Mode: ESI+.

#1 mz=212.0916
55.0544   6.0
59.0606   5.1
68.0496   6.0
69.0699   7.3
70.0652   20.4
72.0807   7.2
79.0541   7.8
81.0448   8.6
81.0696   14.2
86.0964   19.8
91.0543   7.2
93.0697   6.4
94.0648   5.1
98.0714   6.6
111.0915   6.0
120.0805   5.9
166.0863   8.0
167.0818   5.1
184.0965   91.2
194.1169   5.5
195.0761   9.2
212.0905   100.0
Best ion formula, uncertain: C10H14NO4+. Retention 340 s.
Peak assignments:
- 55.0544: C4H7+
- 68.0496: C4H6N+
- 69.0699: C5H9+
- 70.0652: C4H8N+
- 72.0807: C4H10N+
- 79.0541: C6H7+
- 81.0696: C6H9+
- 91.0543: C7H7+
- 93.0697: C7H9+
- 94.0648: C6H8N+
- 120.0805: C8H10N+ loss of C2H4O4
- 166.0863: C9H12NO2+ loss of CH2O2
- 184.0965: C9H14NO3+ loss of CO
- 212.0905: precursor

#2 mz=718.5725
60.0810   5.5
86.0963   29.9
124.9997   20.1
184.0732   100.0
ether phosphatidylcholine; PC O-32:1; C40H80NO7P; [M+H]+. Only the total of carbons and double bonds is known. Retention 344 s.
Peak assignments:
- 60.0810: C3H10N+
- 86.0963: C5H12N+
- 124.9997: C2H6O4P+
- 184.0732: C5H15NO4P+

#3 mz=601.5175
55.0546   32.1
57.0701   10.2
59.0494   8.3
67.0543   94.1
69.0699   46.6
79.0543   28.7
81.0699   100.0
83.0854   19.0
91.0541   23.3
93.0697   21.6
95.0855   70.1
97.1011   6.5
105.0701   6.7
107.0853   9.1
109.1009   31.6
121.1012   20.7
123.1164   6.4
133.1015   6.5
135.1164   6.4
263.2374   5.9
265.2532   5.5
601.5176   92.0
Ion C39H69O4+, likely [M+H-H2O]+ of C39H70O5; structure open. Retention 339 s.
Peak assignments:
- 55.0546: C4H7+
- 57.0701: C4H9+
- 59.0494: C3H7O+
- 67.0543: C5H7+
- 69.0699: C5H9+
- 79.0543: C6H7+
- 81.0699: C6H9+
- 83.0854: C6H11+
- 91.0541: C7H7+
- 93.0697: C7H9+
- 95.0855: C7H11+
- 97.1011: C7H13+
- 105.0701: C8H9+
- 107.0853: C8H11+
- 109.1009: C8H13+
- 121.1012: C9H13+
- 123.1164: C9H15+
- 133.1015: C10H13+
- 135.1164: C10H15+
- 263.2374: C18H31O+
- 601.5176: precursor

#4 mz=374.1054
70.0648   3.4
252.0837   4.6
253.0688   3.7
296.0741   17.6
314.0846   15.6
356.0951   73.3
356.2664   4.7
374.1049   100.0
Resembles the [M+Na]+ spectrum of N-acetylneuraminate (CC(=O)NC1C(O)CC(O)(C(=O)O)OC1C(O)C(O)CO, m/z 332.0952); the precursor differs by +C2H2O. Likely C13H21NO10, observed as [M+Na]+. The formula is firmer than the structure. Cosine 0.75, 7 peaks. Retention 339 s.
Peak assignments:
- 252.0837: C10H15NNaO5+
- 253.0688: C10H14NaO6+
- 296.0741: C11H15NNaO7+ loss of C2H6O3
- 314.0846: C11H17NNaO8+ loss of C2H4O2
- 356.0951: C13H19NNaO9+ loss of H2O
- 374.1049: precursor

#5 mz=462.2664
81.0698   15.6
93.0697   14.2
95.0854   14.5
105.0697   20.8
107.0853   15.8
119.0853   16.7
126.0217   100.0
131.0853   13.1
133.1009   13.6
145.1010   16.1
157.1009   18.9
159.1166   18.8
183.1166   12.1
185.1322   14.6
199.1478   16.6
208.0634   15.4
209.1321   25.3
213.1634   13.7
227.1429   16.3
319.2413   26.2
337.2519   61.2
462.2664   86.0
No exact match. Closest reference: Taurocholic acid, CC(CCC(=O)NCCS(=O)(=O)O)C1CCC2C3C(O)CC4CC(O)CCC4(C)C3CC(O)C12C ([M+H-2H2O]+ 480.2778), shifted by -18.0106 (-H2O). Ion formula C26H40NO4S+. Retention 344 s.
Peak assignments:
- 81.0698: C6H9+
- 93.0697: C7H9+
- 95.0854: C7H11+
- 105.0697: C8H9+
- 107.0853: C8H11+
- 119.0853: C9H11+
- 126.0217: C2H8NO3S+
- 131.0853: C10H11+
- 133.1009: C10H13+
- 145.1010: C11H13+
- 157.1009: C12H13+
- 159.1166: C12H15+
- 183.1166: C14H15+
- 185.1322: C14H17+
- 199.1478: C15H19+
- 208.0634: C7H14NO4S+
- 209.1321: C16H17+
- 213.1634: C16H21+
- 319.2413: C24H31+
- 337.2519: C24H33O+
- 462.2664: precursor

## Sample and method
Organism or sample type: Mus musculus
MS platform: Q Exactive
Treatment: uninfected control
Material: colon contents
Time: 89 days post infection
Method: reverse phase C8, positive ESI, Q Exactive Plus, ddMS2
Title: Mice GIMap Large-Intestine Positive
